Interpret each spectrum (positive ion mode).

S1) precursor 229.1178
53.8926 5
53.8978 6
53.9015 6
53.9043 7
53.9071 7
53.9106 5
53.9132 5
53.9158 7
53.9183 6
53.9227 5
53.9338 6
53.9453 6
116.0701 100 C5H10NO2+ (C5H7NO2 lost)
137.0595 8 C8H9O2+ (C2H8N2O2 lost)
155.0694 6 C8H11O3+ (C2H6N2O lost)
155.1171 6 C8H15N2O+ (C2H2O3 lost)
183.1123 84 C9H15N2O2+ (CH2O2 lost)
211.1069 26 C10H15N2O3+ (H2O lost)
Result: C10H17N2O4+; most likely C10H16N2O4 as [M+H]+. No structure assigned. Likely class: Carboxylic acids and derivatives. It comes off at 236 s.

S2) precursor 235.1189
53.8916 5
53.9027 7
53.9183 7
53.9237 4
53.9251 4
53.9426 5
53.9639 5
53.9754 4
53.9868 4
70.0646 7 C4H8N+ (C7H7N3O2 lost)
110.0709 100 C5H8N3+ (C6H7NO2 lost)
138.0657 10 C6H8N3O+ (C5H7NO lost)
162.1022 98 C9H12N3+ (C2H3NO2 lost)
166.0606 83 C7H8N3O2+ (C4H7N lost)
190.0969 19 C10H12N3O+ (CH3NO lost)
207.1235 53 C10H15N4O+ (CO lost)
217.1076 24 C11H13N4O+ (H2O lost)
218.0918 5
Result: Level 3: C11H14N4O2 | [M+H]+ | Cyclo(his-pro) or isomer | O=C1NC(Cc2cnc[nH]2)C(=O)N2CCCC12. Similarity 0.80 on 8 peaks. It comes off at 79 s.

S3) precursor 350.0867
130.0647 3
143.0354 2
174.0545 12 C10H8NO2+ (C6H8O6 lost)
191.7699 2
240.0643 3
314.0649 32 C16H12NO6+ (2 H2O lost)
332.0755 100 C16H14NO7+ (H2O lost)
341.3712 6
Result: C16H16NO8+; most likely C16H15NO8 as [M+H]+. No structure assigned. It comes off at 332 s.
Chance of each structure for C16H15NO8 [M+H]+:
- O=CC(O)C(O)C(O)C(O)C(=O)OC(=O)c1ccc2ccccc2n1 (in silico) 0.10
- not listed 0.90

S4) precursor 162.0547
53.8919 6
53.8994 8
53.9011 8
53.9053 10
53.9102 6
53.9146 10
53.9169 6
53.9209 5
53.9244 11
53.9282 9
53.9395 5
53.9421 5
53.9465 6
53.9656 5
105.0329 39 C7H5O+ (C2H3NO lost)
118.0646 100 C8H8N+ (CO2 lost)
134.0595 27 C8H8NO+ (CO lost)
144.0440 12 C9H6NO+ (H2O lost)
Result: C9H8NO2+; most likely C9H7NO2 as [M+H]+. No structure assigned. It comes off at 325 s.

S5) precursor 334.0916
128.8771 5
130.0646 100 C9H8N+
143.0453 6
170.0597 10 C11H8NO+ (C5H8O6 lost)
172.0749 10 C11H10NO+ (C5H6O6 lost)
176.0698 9 C10H10NO2+ (C6H6O5 lost)
200.0701 42 C12H10NO2+ (C4H6O5 lost)
221.0918 9
241.0728 8
242.0805 39 C14H12NO3+ (C2H4O4 lost)
262.7567 6
270.0753 8 C15H12NO4+ (CH2O2 + H2O lost)
288.0862 45 C15H14NO5+ (CH2O2 lost)
298.0706 6 C16H12NO5+ (2 H2O lost)
302.1241 7
306.0966 56 C15H16NO6+ (CO lost)
316.0806 20 C16H14NO6+ (H2O lost)
316.1195 8
Result: Composition C16H16NO7+; not identified further. It comes off at 331 s.

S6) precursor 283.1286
109.0640 5 C7H9O+ (C6H10N2O4 lost)
128.8280 2
128.8705 2
129.0654 13 C5H9N2O2+ (C8H10O3 lost)
130.0494 4 C5H8NO3+ (C8H11NO2 lost)
137.0593 46 C8H9O2+ (C5H10N2O3 lost)
143.0284 4
147.0759 2
154.0852 4
156.9750 2
192.2488 3
238.1066 2
262.7646 3
265.1177 41 C13H17N2O4+ (H2O lost)
266.1015 100 C13H16NO5+ (NH3 lost)
Result: C13H19N2O5+; most likely C13H18N2O5 as [M+H]+. No structure assigned. Likely class: Carboxylic acids and derivatives. It comes off at 346 s.

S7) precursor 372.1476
126.0210 5 C2H8NO3S+
143.0285 6
147.1163 15 C11H15+
149.1320 4 C11H17+
150.1353 5
151.0749 34 C9H11O2+
193.1217 39 C12H17O2+ (C5H9NO4S lost)
222.0785 7 C8H16NO4S+ (C9H10O2 lost)
229.1218 20 C15H17O2+ (C2H9NO4S lost)
234.0788 26 C9H16NO4S+ (C8H10O2 lost)
247.1324 100 C15H19O3+ (C2H7NO3S lost)
262.7484 5
267.1596 7
341.3463 5
341.3866 13
343.1809 5
354.1365 9 C17H24NO5S+ (H2O lost)
356.0692 6
Result: C17H26NO6S+; most likely C17H25NO6S as [M+H]+. No structure assigned. It comes off at 391 s.
Chance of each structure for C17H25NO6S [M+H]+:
- Cc1c(O)cc2c(c1C)OC(C)(CCC(=O)NCCS(=O)(=O)O)CC2 (in silico) 0.21
- not listed 0.79

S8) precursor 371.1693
107.0852 2
121.1007 3
135.1165 3
149.1321 100 C11H17+
159.1163 5 C12H15+
167.1425 5 C11H19O+
177.1269 20 C12H17O+ (C6H10O7 lost)
191.1064 3
195.1374 44 C12H19O2+ (C6H8O6 lost)
213.1479 15 C12H21O3+ (C6H6O5 lost)
325.1638 3
341.3815 2
353.1587 14 C18H25O7+ (H2O lost)
355.0690 2
Result: Composition C18H27O8+; not identified further. It comes off at 386 s.

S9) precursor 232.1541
53.8963 7
53.8991 9
53.9024 7
53.9051 7
53.9080 13
53.9110 16
53.9209 6
53.9265 8
53.9319 7
53.9336 7
53.9409 7
53.9425 5
53.9522 10
53.9637 9
53.9750 7
85.0279 79 C4H5O2+ (C7H17NO2 lost)
143.0400 5
173.0803 100 C8H13O4+ (C3H9N lost)
Result: [M+H]+ of CAR 4:0, C11H21NO4 (rule-based lipid annotation). Branching and the place of the chain on the backbone are not determined. It comes off at 187 s.

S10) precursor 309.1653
98.0958 4
128.0703 5 C6H10NO2+ (C6H15NO5 lost)
128.8263 3
128.8373 3
128.8778 2
130.0856 4
142.0860 15 C7H12NO2+ (C5H13NO5 lost)
143.0336 3
159.1123 34 C7H15N2O2+ (C5H10O5 lost)
170.9787 2
213.1231 2
225.1227 32 C11H17N2O3+ (CH8O4 lost)
262.7526 4
273.1442 24 C12H21N2O5+ (2 H2O lost)
281.0112 6
286.0484 2
290.9922 4
291.1547 100 C12H23N2O6+ (H2O lost)
Result: C12H25N2O7+; most likely C12H24N2O7 as [M+H]+. No structure assigned. It comes off at 52 s.
Chance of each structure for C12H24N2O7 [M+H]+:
- fructosyl-lysine, NC(CCCCNCC(=O)C(O)C(O)C(O)CO)C(=O)O 0.13
- not listed 0.87

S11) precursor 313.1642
147.1165 3
149.1320 5 C11H17+ (C5H8O6 lost)
159.1159 3
201.0753 7 C9H13O5+ (C7H12O lost)
203.1423 5 C14H19O+ (C2H6O5 lost)
213.1271 8 C15H17O+ (CH8O5 lost)
215.1428 3
220.1452 3
231.1378 9 C15H19O2+ (CH6O4 lost)
233.1529 3
241.1216 10 C16H17O2+ (H8O4 lost)
249.1480 10 C15H21O3+ (CH2O2 + H2O lost)
253.1947 3
259.1322 14 C16H19O3+ (3 H2O lost)
267.1590 11 C15H23O4+ (CH2O2 lost)
277.1428 70 C16H21O4+ (2 H2O lost)
295.1534 100 C16H23O5+ (H2O lost)
295.2057 14
Result: C16H25O6+; most likely C16H24O6 as [M+H]+. No structure assigned. It comes off at 408 s.

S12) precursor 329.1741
209.0958 9 C15H13O+ (C5H12O3 lost)
213.0904 37 C14H13O2+ (C6H12O2 lost)
233.0958 35 C17H13O+ (C3H12O3 lost)
235.1112 18 C17H15O+ (C3H10O3 lost)
237.1271 53 C17H17O+ (C3H8O3 lost)
247.1111 8 C18H15O+ (C2H10O3 lost)
249.1269 22 C18H17O+ (C2H8O3 lost)
251.1063 44 C17H15O2+ (C3H10O2 lost)
251.1421 19 C18H19O+ (C2H6O3 lost)
253.1219 19 C17H17O2+ (C3H8O2 lost)
255.1371 17 C17H19O2+ (C3H6O2 lost)
265.1219 18 C18H17O2+ (C2H8O2 lost)
265.1581 22 C19H21O+ (CH2O2 + H2O lost)
267.1371 10 C18H19O2+ (C2H6O2 lost)
269.1528 14 C18H21O2+ (C2H4O2 lost)
275.1426 58 C20H19O+ (3 H2O lost)
293.1530 100 C20H21O2+ (2 H2O lost)
311.1639 13 C20H23O3+ (H2O lost)
Result: Composition C20H25O4+; not identified further. It comes off at 329 s.

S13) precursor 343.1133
128.8483 2
132.0432 3
143.0317 5
150.0544 30 C8H8NO2+ (C6H11NO6 lost)
167.0694 6 C9H11O3+ (C5H8N2O5 lost)
190.9076 3
190.9274 3
190.9915 22
191.0552 4
262.7499 5
307.6747 3
317.8115 3
317.8651 3
317.9157 3
318.0380 3
326.0865 100 C14H16NO8+ (NH3 lost)
341.2375 3
341.3363 14
Result: Composition C14H19N2O8+; not identified further. It comes off at 232 s.
Chance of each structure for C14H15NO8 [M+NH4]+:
- Pancratistatin, O=C1NC2C(O)C(O)C(O)C(O)C2c2cc3c(c(O)c21)OCO3 0.24
- not listed 0.76

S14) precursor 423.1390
128.8478 6
128.8936 5
129.0656 5 C5H9N2O2+
130.0491 5 C5H8NO3+
136.0753 9 C8H10NO+
143.0326 6 C6H7O4+
219.1144 5
247.1070 100 C13H15N2O3+ (C6H8O6 lost)
248.0903 7 C13H14NO4+ (C6H9NO5 lost)
262.7447 5
265.1178 16 C13H17N2O4+ (C6H6O5 lost)
287.0869 8 C11H15N2O7+ (C8H8O2 lost)
288.0708 98 C11H14NO8+ (C8H9NO lost)
307.6759 4
341.3134 19
343.1770 5
405.1293 18 C19H21N2O8+ (H2O lost)
406.1114 41 C19H20NO9+ (NH3 lost)
Result: Formula only (level 4): ion C19H23N2O9+; adduct uncertain. It comes off at 265 s.

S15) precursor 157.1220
53.8968 9
53.9014 10
53.9068 10
53.9087 12
53.9106 14
53.9157 10
53.9182 12
53.9219 11
53.9244 10
53.9279 9
53.9592 11
53.9707 9
69.0694 15 C5H9+ (C4H8O2 lost)
111.1163 49 C8H15+ (CH2O2 lost)
121.1006 11 C9H13+ (2 H2O lost)
129.0694 12
139.0746 10
139.1112 100 C9H15O+ (H2O lost)
Result: Composition C9H17O2+; not identified further. It comes off at 331 s.
Chance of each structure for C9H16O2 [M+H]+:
- Delta-nonalactone, CCCCC1CCCC(=O)O1 0.24
- not listed 0.76

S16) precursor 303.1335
165.0905 3
207.1008 2
257.1278 100 C15H17N2O2+ (CH2O2 lost)
259.1435 35 C15H19N2O2+ (CO2 lost)
285.1227 31 C16H17N2O3+ (H2O lost)
285.1853 5
Result: C16H19N2O4+; most likely C16H18N2O4 as [M+H]+. No structure assigned. It comes off at 393 s.
Chance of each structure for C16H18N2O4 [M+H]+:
- C=CC1=C(C)C(=CC2=C(C)C(CCC(=O)O)C(=O)N2)NC1=O 0.10
- CCC1=C(C)C(=O)NC1=CC1=NC(=O)C(CCC(=O)O)=C1C (in silico) 0.07
- not listed 0.83

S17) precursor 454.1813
251.1052 5 C17H15O2+
275.1016 6 C14H15N2O4+ (C6H13NO5 lost)
276.1223 5 C15H18NO4+ (C5H10N2O5 lost)
292.1279 6 C14H18N3O4+ (C6H10O5 lost)
316.1282 100 C16H18N3O4+ (C4H10O5 lost)
317.1145 4
334.1394 8 C16H20N3O5+ (C4H8O4 lost)
341.3021 4
341.3352 7
357.1787 3
358.1389 15 C18H20N3O5+ (C2H8O4 lost)
370.1374 5
382.1381 4
400.1494 5 C20H22N3O6+ (3 H2O lost)
418.1596 33 C20H24N3O7+ (2 H2O lost)
419.1434 5 C20H23N2O8+ (H2O + NH3 lost)
436.1698 13 C20H26N3O8+ (H2O lost)
437.1547 11 C20H25N2O9+ (NH3 lost)
Result: C20H28N3O9+; most likely C20H27N3O9 as [M+H]+. No structure assigned. It comes off at 97 s.

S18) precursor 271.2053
125.0955 2
143.0350 3
147.1155 2
157.1012 3
159.1163 2
161.0956 13 C11H13O+ (C8H14 lost)
171.1159 5 C13H15+ (C6H12O lost)
175.1115 6 C12H15O+ (C7H12 lost)
177.1262 5 C12H17O+ (C7H10 lost)
189.1263 4 C13H17O+ (C6H10 lost)
191.7686 3
197.1307 3
211.1480 2
213.1636 3
253.1421 14
253.1943 100 C19H25+ (H2O lost)
254.1385 7
262.7497 3
Result: Composition C19H27O+; not identified further. It comes off at 398 s.

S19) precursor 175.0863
53.8937 10
53.9016 9
53.9104 8
53.9135 14
53.9207 5
53.9282 5
53.9335 6
53.9438 6
53.9547 6
53.9662 6
119.0851 9 C9H11+ (CN2O lost)
130.0646 100 C9H8N+ (CH3NO lost)
133.0651 5 C9H9O+ (CH2N2 lost)
133.1007 15
147.0801 5
147.1163 5
148.1116 7
158.0596 68 C10H8NO+ (NH3 lost)
Result: C10H11N2O+; most likely C10H10N2O as [M+H]+. No structure assigned. It comes off at 311 s.
Chance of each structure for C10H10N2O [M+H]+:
- indole-3-acetamide, NC(=O)Cc1c[nH]c2ccccc12 0.26
- not listed 0.74

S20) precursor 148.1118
53.8926 23
53.8949 25
53.9008 19
53.9039 23
53.9080 14
53.9117 18
53.9171 31
53.9227 16
53.9284 25
53.9524 21
53.9640 22
53.9753 18
94.0647 64 C6H8N+ (C4H6 lost)
106.0647 16 C7H8N+ (C3H6 lost)
107.0849 19 C8H11+ (C2H3N lost)
120.0802 78 C8H10N+ (C2H4 lost)
131.0851 79 C10H11+ (NH3 lost)
133.0881 100
Result: C10H14N+; most likely C10H13N as [M+H]+. No structure assigned. It comes off at 193 s.
Chance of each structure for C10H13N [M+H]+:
- Actinidine, Cc1cncc2c1CCC2C 0.19
- N-methyl-1,2,3,4-tetrahydroquinoline, CN1CCCc2ccccc21 0.07
- 4-methyl-5,6,7,8-tetrahydroquinoline, Cc1ccnc2c1CCCC2 0.04
- not listed 0.70

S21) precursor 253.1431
143.0844 6 C11H11+ (C3H10O4 lost)
145.1007 10 C11H13+ (C3H8O4 lost)
157.1007 13 C12H13+ (C2H8O4 lost)
159.1168 5 C12H15+ (C2H6O4 lost)
171.1166 16 C13H15+ (CH6O4 lost)
173.1317 10 C13H17+ (CH4O4 lost)
183.1167 8
185.1322 7
187.1476 13
191.7722 6
193.1211 6 C12H17O2+ (C2H4O2 lost)
197.1317 14
207.1373 8 C13H19O2+ (CH2O2 lost)
211.1474 7
217.1217 35 C14H17O2+ (2 H2O lost)
225.1626 5
235.1322 100 C14H19O3+ (H2O lost)
235.1688 15
Result: C14H21O4+; most likely C14H20O4 as [M+H]+. No structure assigned. It comes off at 356 s.

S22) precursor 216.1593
53.8968 3
53.8994 5
53.9064 4
53.9103 3
53.9145 5
53.9189 4
53.9277 3
53.9303 3
53.9484 3
53.9598 3
53.9711 3
55.0538 3
83.0850 3
126.0909 20 C7H12NO+ (C4H10O2 lost)
137.1321 7 C10H17+ (CH5NO3 lost)
152.1427 5 C10H18N+ (CH2O2 + H2O lost)
180.1377 100 C11H18NO+ (2 H2O lost)
198.1483 18 C11H20NO2+ (H2O lost)
Result: Composition C11H22NO3+; not identified further. It comes off at 333 s.

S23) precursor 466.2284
128.8813 3
143.0303 6
156.9757 3
185.0555 3
192.2299 3
202.0818 44 C7H12N3O4+
224.0555 7
262.7674 4
265.1545 13 C14H21N2O3+
273.1571 6
290.1017 3
301.1500 100 C12H21N4O5+ (C9H11NO2 lost)
307.6718 3
317.9693 3
341.3596 15
343.2054 4
448.2178 15 C21H30N5O6+ (H2O lost)
449.2021 7 C21H29N4O7+ (NH3 lost)
Result: C21H32N5O7+; most likely C21H31N5O7 as [M+H]+. No structure assigned. It comes off at 310 s.

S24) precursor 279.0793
154.0645 5 C11H8N+ (C2H7NO3S lost)
165.0906 2
171.0912 20 C11H11N2+ (C2H4O3S lost)
181.0757 2
182.0598 3
182.0833 3
183.0673 22 C12H9NO+•
199.0861 53 C12H11N2O+ (CH4O2S lost)
200.0702 7 C12H10NO2+ (CH5NOS lost)
200.0938 100 C12H12N2O+•
216.0655 2
261.1481 6
261.1847 2
Result: C13H15N2O3S+; most likely C13H14N2O3S as [M+H]+. No structure assigned. Likely class: Benzene and substituted derivatives. It comes off at 416 s.

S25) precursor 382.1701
97.1009 3
125.0954 5 C8H13O+
128.8248 3
128.8486 3
128.8672 3
143.0324 6
143.1063 33 C8H15O2+
168.1622 3
171.1012 100 C9H15O3+
173.0704 3
189.1117 60 C9H17O4+ (C6H11NO6 lost)
191.7684 6
262.7523 5
307.6779 4
341.3796 15
343.1846 4
347.1323 14 C15H23O9+ (H2O + NH3 lost)
365.1448 3
Result: C15H28NO10+; most likely C15H24O10 as [M+NH4]+. No structure assigned. It comes off at 336 s.

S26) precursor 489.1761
143.0300 3
144.0803 2
170.0596 60 C11H8NO+
203.0812 5 C11H11N2O2+
245.0914 100 C13H13N2O3+
262.7615 3
297.0862 46 C16H13N2O4+ (C10H12N2O2 lost)
339.1126 2
341.4130 7
372.1173 79 C18H18N3O6+ (C8H7N lost)
386.1465 2
413.1325 5
414.1432 35 C24H20N3O4+ (C2H5NO2 lost)
467.1278 4
474.9366 2
Result: Composition C26H25N4O6+; not identified further. It comes off at 382 s.

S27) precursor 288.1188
70.9211 2
116.0701 23 C5H10NO2+ (C6H8N2O4 lost)
142.0607 10 C5H8N3O2+ (C6H10O4 lost)
143.0329 3
145.0486 3
156.0761 2
191.7675 3
224.1029 5 C10H14N3O3+ (CH2O2 + H2O lost)
228.0970 3
229.0692 2
242.1132 13 C10H16N3O4+ (CH2O2 lost)
252.0970 5 C11H14N3O4+ (2 H2O lost)
262.7603 3
270.1078 100 C11H16N3O5+ (H2O lost)
Result: C11H18N3O6+; most likely C11H17N3O6 as [M+H]+. No structure assigned. It comes off at 80 s.
Chance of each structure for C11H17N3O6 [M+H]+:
- CC1(O)CC2C(O)NC(=N)NC23C(O)C(=O)OC1C3O 0.19
- CC1C2OC3(O)OC1C1C(O)NC(=N)NC1(C2O)C3O 0.05
- not listed 0.76

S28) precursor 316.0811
128.8643 6
143.0445 10
155.1068 11
191.7819 11
208.0754 16 C14H10NO+ (C2H4O5 lost)
226.0862 10 C14H12NO2+ (C2H2O4 lost)
228.0652 27 C13H10NO3+ (C3H4O3 lost)
242.0811 6 C14H12NO3+ (C2H2O3 lost)
252.0640 21 C15H10NO3+ (CH2O2 + H2O lost)
254.0804 41 C15H12NO3+ (CH2O3 lost)
257.1395 6
262.7581 9
270.0756 100 C15H12NO4+ (CH2O2 lost)
272.0912 15 C15H14NO4+ (CO2 lost)
288.0865 19 C15H14NO5+ (CO lost)
298.0710 30 C16H12NO5+ (H2O lost)
298.1987 11
307.7044 10
Result: C16H14NO6+; most likely C16H13NO6 as [M+H]+. No structure assigned. It comes off at 338 s.

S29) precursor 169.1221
53.8981 5
53.9003 6
53.9061 5
53.9103 5
53.9232 5
53.9259 4
53.9433 3
53.9519 3
53.9634 3
67.0538 4 C5H7+ (C5H10O2 lost)
81.0694 6 C6H9+ (C4H8O2 lost)
93.0695 11 C7H9+ (C3H8O2 lost)
100.0753 5
109.1007 3
123.1164 100 C9H15+ (CH2O2 lost)
133.1010 3
141.1270 3
151.1112 36 C10H15O+ (H2O lost)
Result: C10H17O2+; most likely C10H16O2 as [M+H]+. No structure assigned. It comes off at 360 s.
Chance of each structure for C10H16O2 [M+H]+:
- Geranic acid, CC(C)=CCCC(C)=CC(=O)O 0.25
- CC1COC(=O)C2C(C)CCC12 0.06
- Jasmine lactone, CCC=CCC1CCCC(=O)O1 0.03
- not listed 0.66

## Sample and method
Organism: Homo sapiens
Mass spectrometer: LTQ Orbitrap
Treatment: bilberry (Vaccinium myrtillus) supplement
Method: positive ionization, DDA, LTQ Orbitrap
Time: 0 min
Material: urine
Project: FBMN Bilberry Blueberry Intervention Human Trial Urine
